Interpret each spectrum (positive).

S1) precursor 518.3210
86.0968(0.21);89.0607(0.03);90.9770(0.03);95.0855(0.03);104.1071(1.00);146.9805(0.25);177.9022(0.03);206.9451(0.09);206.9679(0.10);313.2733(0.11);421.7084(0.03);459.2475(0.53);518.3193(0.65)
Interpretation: C24H50NO7P, seen as [M+Na]+: LPC 16:0. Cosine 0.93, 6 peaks. Retention time: 3.3 min.
Fragment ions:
- 86.0968 C5H12N+
- 95.0855 C7H11+
- 104.1071 C5H14NO+
- 313.2733 C19H37O3+
- 459.2475 C21H41NaO7P+ (loss of C3H9N)
- 518.3193 C24H50NNaO7P+ precursor

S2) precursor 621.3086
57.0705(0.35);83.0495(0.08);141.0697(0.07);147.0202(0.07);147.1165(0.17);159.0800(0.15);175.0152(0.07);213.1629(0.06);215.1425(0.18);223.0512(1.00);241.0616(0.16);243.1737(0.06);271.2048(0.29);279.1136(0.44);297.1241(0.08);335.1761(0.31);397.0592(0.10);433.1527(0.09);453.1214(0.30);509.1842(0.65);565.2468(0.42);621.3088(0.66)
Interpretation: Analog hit: Bis (2,4-di-tert-butylphenyl) pentaerythritol diphosphite | CC(C)(C)c1ccc(OP2OCC3(CO2)COP(Oc2ccc(C(C)(C)C)cc2C(C)(C)C)OC3)c(C(C)(C)C)c1 | [M+H]+ | delta +15.9949 | +O. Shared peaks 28, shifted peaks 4. So [M+H]+ of C33H50O7P2. The link is tentative. Retention time: 3.4 min.
Fragment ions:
- 57.0705 C4H9+
- 83.0495 C5H7O+
- 141.0697 C11H9+
- 147.0202 C5H8O3P+
- 147.1165 C11H15+
- 159.0800 C11H11O+
- 175.0152 C6H8O4P+
- 215.1425 C15H19O+
- 223.0512 C11H12O3P+
- 243.1737 C17H23O+
- 271.2048 C19H27O+
- 279.1136 C15H20O3P+
- 297.1241 C15H22O4P+
- 453.1214 C21H27O7P2+ (loss of C12H24)
- 509.1842 C25H35O7P2+ (loss of C8H16)
- 621.3088 C33H51O7P2+ precursor

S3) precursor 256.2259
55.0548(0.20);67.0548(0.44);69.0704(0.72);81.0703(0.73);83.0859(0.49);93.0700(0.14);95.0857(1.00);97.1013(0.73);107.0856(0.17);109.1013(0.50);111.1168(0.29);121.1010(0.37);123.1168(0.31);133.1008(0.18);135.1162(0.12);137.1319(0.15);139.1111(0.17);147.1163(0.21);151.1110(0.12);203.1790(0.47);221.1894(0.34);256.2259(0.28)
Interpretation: Ion formula C15H30NO2+; adduct and structure open. Retention time: 3.7 min.
Fragment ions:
- 55.0548 C4H7+
- 67.0548 C5H7+ (loss of C10H23NO2)
- 69.0704 C5H9+ (loss of C10H21NO2)
- 81.0703 C6H9+ (loss of C9H21NO2)
- 83.0859 C6H11+ (loss of C9H19NO2)
- 93.0700 C7H9+ (loss of C8H21NO2)
- 95.0857 C7H11+ (loss of C8H19NO2)
- 97.1013 C7H13+ (loss of C8H17NO2)
- 107.0856 C8H11+ (loss of C7H19NO2)
- 109.1013 C8H13+ (loss of C7H17NO2)
- 111.1168 C8H15+ (loss of C7H15NO2)
- 121.1010 C9H13+ (loss of C6H17NO2)
- 123.1168 C9H15+ (loss of C6H15NO2)
- 133.1008 C10H13+ (loss of C5H17NO2)
- 135.1162 C10H15+ (loss of C5H15NO2)
- 137.1319 C10H17+ (loss of C5H13NO2)
- 139.1111 C9H15O+ (loss of C6H15NO)
- 203.1790 C15H23+ (loss of 2 H2O + NH3)
- 221.1894 C15H25O+ (loss of H2O + NH3)
- 256.2259 C15H30NO2+ precursor

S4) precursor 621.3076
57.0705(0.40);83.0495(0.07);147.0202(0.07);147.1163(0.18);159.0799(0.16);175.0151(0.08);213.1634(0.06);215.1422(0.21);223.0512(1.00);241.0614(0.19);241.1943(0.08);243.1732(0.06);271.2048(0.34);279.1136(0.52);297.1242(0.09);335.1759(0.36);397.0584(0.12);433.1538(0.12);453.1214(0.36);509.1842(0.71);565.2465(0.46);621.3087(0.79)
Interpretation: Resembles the [M+H]+ spectrum of Bis (2,4-di-tert-butylphenyl) pentaerythritol diphosphite (CC(C)(C)c1ccc(OP2OCC3(CO2)COP(Oc2ccc(C(C)(C)C)cc2C(C)(C)C)OC3)c(C(C)(C)C)c1, m/z 605.3155); the precursor differs by +O. (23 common, 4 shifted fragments) Ion C33H51O7P2+, neutral C33H50O7P2. Treat the relationship as a lead only. Retention time: 3.7 min.
Fragment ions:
- 57.0705 C4H9+
- 83.0495 C5H7O+
- 147.0202 C5H8O3P+
- 147.1163 C11H15+
- 159.0799 C11H11O+
- 175.0151 C6H8O4P+
- 213.1634 C16H21+
- 223.0512 C11H12O3P+
- 271.2048 C19H27O+
- 279.1136 C15H20O3P+
- 297.1242 C15H22O4P+
- 335.1759 C12H33O6P2+
- 453.1214 C21H27O7P2+ (loss of C12H24)
- 509.1842 C25H35O7P2+ (loss of C8H16)
- 621.3087 C33H51O7P2+ precursor

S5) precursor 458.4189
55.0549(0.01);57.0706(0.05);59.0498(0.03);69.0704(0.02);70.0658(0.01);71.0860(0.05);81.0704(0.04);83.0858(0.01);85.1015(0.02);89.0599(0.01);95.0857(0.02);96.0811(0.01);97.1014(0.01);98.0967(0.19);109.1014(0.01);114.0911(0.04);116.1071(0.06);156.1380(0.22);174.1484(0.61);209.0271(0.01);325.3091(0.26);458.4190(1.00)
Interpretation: Ion formula C27H56NO4+; adduct and structure open. Likely class: Fatty Acyls. Retention time: 3.7 min.
Fragment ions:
- 57.0706 C4H9+
- 59.0498 C3H7O+
- 69.0704 C5H9+
- 71.0860 C5H11+
- 81.0704 C6H9+
- 98.0967 C6H12N+
- 114.0911 C6H12NO+
- 116.1071 C6H14NO+
- 156.1380 C9H18NO+
- 174.1484 C9H20NO2+
- 325.3091 C21H41O2+ (loss of C6H15NO2)
- 458.4190 C27H56NO4+ precursor

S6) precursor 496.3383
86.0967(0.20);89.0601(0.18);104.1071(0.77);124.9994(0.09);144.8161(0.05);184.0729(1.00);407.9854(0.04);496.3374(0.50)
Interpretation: Lipid: LPC 16:0 (C24H50NO7P, [M+H]+). Retention time: 3.7 min.
Fragment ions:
- 86.0967 C5H12N+
- 104.1071 C5H14NO+
- 124.9994 C2H6O4P+
- 184.0729 C5H15NO4P+
- 496.3374 C24H51NO7P+ precursor

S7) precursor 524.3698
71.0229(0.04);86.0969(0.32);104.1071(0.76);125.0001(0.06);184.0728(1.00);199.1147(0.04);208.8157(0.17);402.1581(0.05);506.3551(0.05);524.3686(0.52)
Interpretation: LPC 18:0, C26H54NO7P, [M+H]+; lysophosphatidylcholine by its class-specific fragments. Retention time: 3.7 min.
Fragment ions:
- 86.0969 C5H12N+
- 104.1071 C5H14NO+
- 125.0001 C2H6O4P+
- 184.0728 C5H15NO4P+
- 524.3686 C26H55NO7P+ precursor

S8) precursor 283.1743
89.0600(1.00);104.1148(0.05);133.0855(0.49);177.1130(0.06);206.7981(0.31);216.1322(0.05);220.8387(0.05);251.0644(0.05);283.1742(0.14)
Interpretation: Hexaethylene glycol, OCCOCCOCCOCCOCCOCCO or a close isomer (C12H26O7, [M+H]+). Likely class: Organooxygen compounds. Retention time: 3.7 min.
Fragment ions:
- 89.0600 C4H9O2+ (loss of C8H18O5)
- 133.0855 C6H13O3+ (loss of C6H14O4)
- 177.1130 C8H17O4+ (loss of C4H10O3)
- 283.1742 C12H27O7+ precursor
Ranked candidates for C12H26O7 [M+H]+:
- Hexaethylene glycol, OCCOCCOCCOCCOCCOCCO (0.46)
- other (0.54)

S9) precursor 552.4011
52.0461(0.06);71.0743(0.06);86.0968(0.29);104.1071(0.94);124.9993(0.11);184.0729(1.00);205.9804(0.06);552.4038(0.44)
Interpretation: lysophosphatidylcholine; LPC 20:0; C28H58NO7P; [M+H]+. Retention time: 3.8 min.
Fragment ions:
- 86.0968 C5H12N+
- 104.1071 C5H14NO+
- 124.9993 C2H6O4P+
- 184.0729 C5H15NO4P+
- 552.4038 C28H59NO7P+ precursor

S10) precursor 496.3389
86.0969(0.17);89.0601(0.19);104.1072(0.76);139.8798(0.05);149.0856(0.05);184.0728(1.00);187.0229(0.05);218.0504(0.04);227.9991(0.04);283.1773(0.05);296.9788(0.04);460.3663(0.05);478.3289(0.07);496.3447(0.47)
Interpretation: lysophosphatidylcholine; LPC 16:0; C24H50NO7P; [M+H]+. Retention time: 3.9 min.
Fragment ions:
- 86.0969 C5H12N+
- 104.1072 C5H14NO+
- 184.0728 C5H15NO4P+
- 478.3289 C24H49NO6P+ (loss of H2O)
- 496.3447 C24H51NO7P+ precursor

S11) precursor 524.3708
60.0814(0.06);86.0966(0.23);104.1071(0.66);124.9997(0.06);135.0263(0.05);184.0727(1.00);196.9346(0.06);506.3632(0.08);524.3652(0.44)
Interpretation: Level 3: LPC 18:0 | C26H54NO7P | [M+H]+. Branching and the place of the chain on the backbone are not determined. Retention time: 4.0 min.
Fragment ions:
- 60.0814 C3H10N+
- 86.0966 C5H12N+
- 104.1071 C5H14NO+
- 124.9997 C2H6O4P+
- 184.0727 C5H15NO4P+
- 506.3632 C26H53NO6P+ (loss of H2O)

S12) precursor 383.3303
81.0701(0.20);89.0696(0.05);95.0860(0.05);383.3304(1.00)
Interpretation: Ion formula C27H43O+; adduct and structure open. Likely class: Steroids and steroid derivatives. Retention time: 4.0 min.
Fragment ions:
- 81.0701 C6H9+
- 95.0860 C7H11+
- 383.3304 C27H43O+ precursor
Ranked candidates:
- 3,5-cholestadien-7-one, CC(C)CCCC(C)C1CCC2C3C(=O)C=C4C=CCCC4(C)C3CCC12C as [M+H]+ (0.40)
- CC(C)CCCC(C)C1CCC2C3C(C=O)=C4C=CCCC4(C)C3CCC12C as [M+H]+ (0.14)
- CC(C)CCCC(C)C1CCC2C3C(O)C4OC45CC(O)CCC5(C)C3CCC12C as [M+H-2H2O]+ (0.04)
- other (0.42)

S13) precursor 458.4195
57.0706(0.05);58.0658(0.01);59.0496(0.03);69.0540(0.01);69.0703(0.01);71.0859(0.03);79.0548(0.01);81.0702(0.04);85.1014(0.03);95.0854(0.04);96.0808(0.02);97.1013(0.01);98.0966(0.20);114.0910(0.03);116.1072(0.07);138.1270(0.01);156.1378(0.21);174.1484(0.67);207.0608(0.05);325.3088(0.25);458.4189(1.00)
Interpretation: C27H56NO4+; most likely C27H55NO4 as [M+H]+. No structure assigned. Likely class: Fatty Acyls. Retention time: 4.1 min.
Fragment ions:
- 57.0706 C4H9+
- 59.0496 C3H7O+
- 81.0702 C6H9+
- 85.1014 C6H13+
- 95.0854 C7H11+
- 98.0966 C6H12N+
- 114.0910 C6H12NO+
- 116.1072 C6H14NO+
- 156.1378 C9H18NO+
- 174.1484 C9H20NO2+
- 458.4189 C27H56NO4+ precursor
Ranked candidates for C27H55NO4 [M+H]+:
- CCCCCCCCCCCCCCCCCC(=O)OC(C)CN(CC(C)O)CC(C)O (in silico) (0.10)
- other (0.90)

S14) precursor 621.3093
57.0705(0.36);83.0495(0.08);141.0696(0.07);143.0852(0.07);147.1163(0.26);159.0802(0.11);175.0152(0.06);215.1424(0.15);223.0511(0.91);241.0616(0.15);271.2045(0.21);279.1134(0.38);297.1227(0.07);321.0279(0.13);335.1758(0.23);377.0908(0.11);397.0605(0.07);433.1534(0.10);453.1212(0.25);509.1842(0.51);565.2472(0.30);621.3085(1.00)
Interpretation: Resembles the [M+H]+ spectrum of Bis (2,4-di-tert-butylphenyl) pentaerythritol diphosphite (CC(C)(C)c1ccc(OP2OCC3(CO2)COP(Oc2ccc(C(C)(C)C)cc2C(C)(C)C)OC3)c(C(C)(C)C)c1, m/z 605.3155); the precursor differs by +O. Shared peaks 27, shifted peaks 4. That gives C33H50O7P2 ([M+H]+). The formula is firmer than the structure. Retention time: 4.1 min.
Fragment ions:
- 57.0705 C4H9+
- 83.0495 C5H7O+
- 141.0696 C11H9+
- 143.0852 C11H11+
- 147.1163 C11H15+
- 159.0802 C11H11O+
- 175.0152 C6H8O4P+
- 215.1424 C15H19O+
- 223.0511 C11H12O3P+
- 279.1134 C8H25O6P2+
- 335.1758 C12H33O6P2+
- 377.0908 C15H23O7P2+
- 453.1212 C21H27O7P2+ (loss of C12H24)
- 509.1842 C25H35O7P2+ (loss of C8H16)
- 621.3085 C33H51O7P2+ precursor

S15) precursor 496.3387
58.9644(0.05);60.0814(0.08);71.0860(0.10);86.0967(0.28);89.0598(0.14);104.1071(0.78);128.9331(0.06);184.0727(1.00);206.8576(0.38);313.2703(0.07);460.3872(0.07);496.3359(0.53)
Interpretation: Level 3: LPC 16:0 | C24H50NO7P | [M+H]+. Retention time: 4.2 min.
Fragment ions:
- 60.0814 C3H10N+
- 71.0860 C5H11+
- 86.0967 C5H12N+
- 104.1071 C5H14NO+
- 184.0727 C5H15NO4P+
- 496.3359 C24H51NO7P+ precursor

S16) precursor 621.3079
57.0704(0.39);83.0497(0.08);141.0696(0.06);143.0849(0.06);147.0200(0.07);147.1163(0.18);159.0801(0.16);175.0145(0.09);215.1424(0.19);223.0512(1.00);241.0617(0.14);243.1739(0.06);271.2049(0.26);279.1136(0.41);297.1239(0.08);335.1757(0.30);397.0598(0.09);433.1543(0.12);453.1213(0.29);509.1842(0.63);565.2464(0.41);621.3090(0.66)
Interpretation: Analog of Bis (2,4-di-tert-butylphenyl) pentaerythritol diphosphite (CC(C)(C)c1ccc(OP2OCC3(CO2)COP(Oc2ccc(C(C)(C)C)cc2C(C)(C)C)OC3)c(C(C)(C)C)c1); mass difference +15.9949, +O. (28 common, 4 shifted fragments) So [M+H]+ of C33H50O7P2. The link is tentative. Retention time: 4.5 min.
Fragment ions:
- 57.0704 C4H9+
- 83.0497 C5H7O+
- 141.0696 C11H9+
- 143.0849 C11H11+
- 147.0200 C5H8O3P+
- 147.1163 C11H15+
- 159.0801 C11H11O+
- 215.1424 C15H19O+
- 223.0512 C11H12O3P+
- 241.0617 C11H14O4P+
- 243.1739 C17H23O+
- 271.2049 C19H27O+
- 279.1136 C15H20O3P+
- 335.1757 C12H33O6P2+
- 453.1213 C21H27O7P2+ (loss of C12H24)
- 509.1842 C25H35O7P2+ (loss of C8H16)
- 621.3090 C33H51O7P2+ precursor

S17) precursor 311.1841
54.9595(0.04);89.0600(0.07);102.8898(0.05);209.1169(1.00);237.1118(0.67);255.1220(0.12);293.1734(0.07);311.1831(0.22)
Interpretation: C17H27O5+; most likely C17H26O5 as [M+H]+. No structure assigned. Retention time: 4.6 min.
Fragment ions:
- 209.1169 C12H17O3+ (loss of C5H10O2)
- 237.1118 C13H17O4+ (loss of C4H10O)
- 255.1220 C13H19O5+ (loss of C4H8)
- 311.1831 C17H27O5+ precursor

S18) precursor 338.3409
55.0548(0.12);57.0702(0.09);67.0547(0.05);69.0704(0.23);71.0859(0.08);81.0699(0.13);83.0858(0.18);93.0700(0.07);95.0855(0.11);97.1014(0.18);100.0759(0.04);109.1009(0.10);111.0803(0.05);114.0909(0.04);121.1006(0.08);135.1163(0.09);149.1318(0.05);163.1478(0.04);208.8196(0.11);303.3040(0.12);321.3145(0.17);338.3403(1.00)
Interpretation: C22H43NO, seen as [M+H]+: FA 22:1 amide. Retention time: 4.8 min.
Fragment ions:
- 55.0548 C4H7+
- 57.0702 C4H9+
- 67.0547 C5H7+
- 69.0704 C5H9+
- 71.0859 C5H11+
- 81.0699 C6H9+
- 83.0858 C6H11+
- 93.0700 C7H9+
- 95.0855 C7H11+
- 97.1014 C7H13+
- 100.0759 C5H10NO+
- 109.1009 C8H13+
- 111.0803 C7H11O+
- 114.0909 C6H12NO+
- 121.1006 C9H13+
- 135.1163 C10H15+
- 149.1318 C11H17+ (loss of C11H27NO)
- 163.1478 C12H19+ (loss of C10H25NO)
- 303.3040 C22H39+ (loss of H2O + NH3)
- 321.3145 C22H41O+ (loss of NH3)
- 338.3403 C22H44NO+ precursor

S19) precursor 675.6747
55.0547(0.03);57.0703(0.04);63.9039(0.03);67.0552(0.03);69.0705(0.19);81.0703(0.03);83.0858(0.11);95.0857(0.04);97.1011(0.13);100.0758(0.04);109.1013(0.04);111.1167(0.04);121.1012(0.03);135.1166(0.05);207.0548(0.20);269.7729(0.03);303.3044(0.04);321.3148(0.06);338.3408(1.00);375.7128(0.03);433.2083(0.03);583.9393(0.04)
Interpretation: Ion formula C44H87N2O2+; adduct and structure open. Likely class: Fatty Acyls. Retention time: 5.1 min.
Fragment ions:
- 69.0705 C5H9+
- 83.0858 C6H11+
- 97.1011 C7H13+
- 100.0758 C5H10NO+
- 109.1013 C8H13+
- 111.1167 C8H15+
- 135.1166 C10H15+
- 303.3044 C22H39+
- 321.3148 C22H41O+
- 338.3408 C22H44NO+

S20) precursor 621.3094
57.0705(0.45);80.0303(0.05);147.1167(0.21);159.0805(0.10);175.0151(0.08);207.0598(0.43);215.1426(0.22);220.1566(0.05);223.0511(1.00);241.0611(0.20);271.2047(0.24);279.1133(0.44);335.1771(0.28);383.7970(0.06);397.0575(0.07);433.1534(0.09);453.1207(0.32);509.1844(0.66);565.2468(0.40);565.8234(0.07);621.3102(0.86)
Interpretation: C33H51O7P2+; most likely C33H50O7P2 as [M+H]+. No structure assigned. Retention time: 5.7 min.
Fragment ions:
- 57.0705 C4H9+
- 147.1167 C11H15+
- 159.0805 C11H11O+
- 175.0151 C6H8O4P+
- 215.1426 C15H19O+
- 223.0511 C11H12O3P+
- 279.1133 C8H25O6P2+
- 335.1771 C19H28O3P+
- 433.1534 C19H31O7P2+ (loss of C14H20)
- 509.1844 C25H35O7P2+ (loss of C8H16)
- 565.2468 C29H43O7P2+ (loss of C4H8)
- 621.3102 C33H51O7P2+ precursor
Ranked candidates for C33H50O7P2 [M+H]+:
- CC(C)(C)c1ccc(OP2OCC3(CO2)COP(=O)(Oc2ccc(C(C)(C)C)cc2C(C)(C)C)OC3)c(C(C)(C)C)c1 (0.30)
- CC(C)(C)c1ccc(OP2(=O)OCC3(CO2)COP(=O)(c2ccc(C(C)(C)C)cc2C(C)(C)C)OC3)c(C(C)(C)C)c1 (in silico) (0.03)
- other (0.67)

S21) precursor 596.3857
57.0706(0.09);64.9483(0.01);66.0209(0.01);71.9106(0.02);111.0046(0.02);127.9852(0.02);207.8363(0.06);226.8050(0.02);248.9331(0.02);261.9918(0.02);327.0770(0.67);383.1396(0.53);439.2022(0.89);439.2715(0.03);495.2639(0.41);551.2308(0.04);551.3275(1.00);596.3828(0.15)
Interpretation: Unknown. Retention time: 5.8 min.

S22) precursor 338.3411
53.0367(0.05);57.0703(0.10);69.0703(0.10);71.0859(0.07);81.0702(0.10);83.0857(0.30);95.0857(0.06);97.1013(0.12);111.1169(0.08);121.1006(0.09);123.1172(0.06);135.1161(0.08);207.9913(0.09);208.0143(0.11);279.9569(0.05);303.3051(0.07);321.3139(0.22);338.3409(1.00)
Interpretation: Ion formula C22H44NO+; adduct and structure open. Retention time: 5.8 min.
Fragment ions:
- 57.0703 C4H9+
- 69.0703 C5H9+
- 71.0859 C5H11+
- 81.0702 C6H9+
- 83.0857 C6H11+
- 95.0857 C7H11+
- 97.1013 C7H13+
- 111.1169 C8H15+
- 121.1006 C9H13+
- 123.1172 C9H15+
- 135.1161 C10H15+
- 303.3051 C22H39+ (loss of H2O + NH3)
- 338.3409 C22H44NO+ precursor

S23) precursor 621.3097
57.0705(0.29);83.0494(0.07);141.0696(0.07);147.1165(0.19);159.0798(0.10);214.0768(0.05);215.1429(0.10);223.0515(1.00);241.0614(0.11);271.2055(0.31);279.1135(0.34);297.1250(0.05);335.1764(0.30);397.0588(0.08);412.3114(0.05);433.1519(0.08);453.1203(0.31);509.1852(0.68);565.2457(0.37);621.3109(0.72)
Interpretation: C33H51O7P2+; most likely C33H50O7P2 as [M+H]+. No structure assigned. Retention time: 5.9 min.
Fragment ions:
- 57.0705 C4H9+
- 83.0494 C5H7O+
- 141.0696 C11H9+
- 147.1165 C11H15+
- 159.0798 C11H11O+
- 215.1429 C15H19O+
- 223.0515 C11H12O3P+
- 271.2055 C19H27O+
- 279.1135 C8H25O6P2+
- 297.1250 C15H22O4P+
- 397.0588 C17H19O7P2+
- 509.1852 C25H35O7P2+ (loss of C8H16)
- 621.3109 C33H51O7P2+ precursor
Ranked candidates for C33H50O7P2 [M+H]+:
- CC(C)(C)c1ccc(OP2OCC3(CO2)COP(=O)(Oc2ccc(C(C)(C)C)cc2C(C)(C)C)OC3)c(C(C)(C)C)c1 (0.30)
- CC(C)(C)c1ccc(OP2(=O)OCC3(CO2)COP(=O)(c2ccc(C(C)(C)C)cc2C(C)(C)C)OC3)c(C(C)(C)C)c1 (in silico) (0.03)
- other (0.67)

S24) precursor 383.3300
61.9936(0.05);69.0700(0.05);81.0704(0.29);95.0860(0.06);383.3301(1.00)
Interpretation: Ion formula C27H43O+; adduct and structure open. Likely class: Steroids and steroid derivatives. Retention time: 6.0 min.
Fragment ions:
- 69.0700 C5H9+
- 81.0704 C6H9+
- 95.0860 C7H11+
- 383.3301 C27H43O+ precursor
Ranked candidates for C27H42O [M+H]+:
- 3,5-cholestadien-7-one, CC(C)CCCC(C)C1CCC2C3C(=O)C=C4C=CCCC4(C)C3CCC12C (0.33)
- CC(C)CCCC(C)C1CCC2C3C(C=O)=C4C=CCCC4(C)C3CCC12C (0.21)
- CC(C)CCCC(C)C1CCC2C3CC(=O)C4=CC=CCC4(C)C3CCC12C (0.09)
- other (0.37)

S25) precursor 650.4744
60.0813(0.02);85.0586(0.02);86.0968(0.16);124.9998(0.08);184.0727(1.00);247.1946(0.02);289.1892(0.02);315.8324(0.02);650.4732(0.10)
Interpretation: PC 26:0, C34H68NO8P, [M+H]+; phosphatidylcholine by its class-specific fragments. Retention time: 6.1 min.
Fragment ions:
- 86.0968 C5H12N+
- 124.9998 C2H6O4P+
- 184.0727 C5H15NO4P+
- 650.4732 C34H69NO8P+ precursor

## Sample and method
Source: Homo sapiens
Acquired on: Q-Exactive HF
Time: before training
Treatment: before mindfulness training (control)
Project: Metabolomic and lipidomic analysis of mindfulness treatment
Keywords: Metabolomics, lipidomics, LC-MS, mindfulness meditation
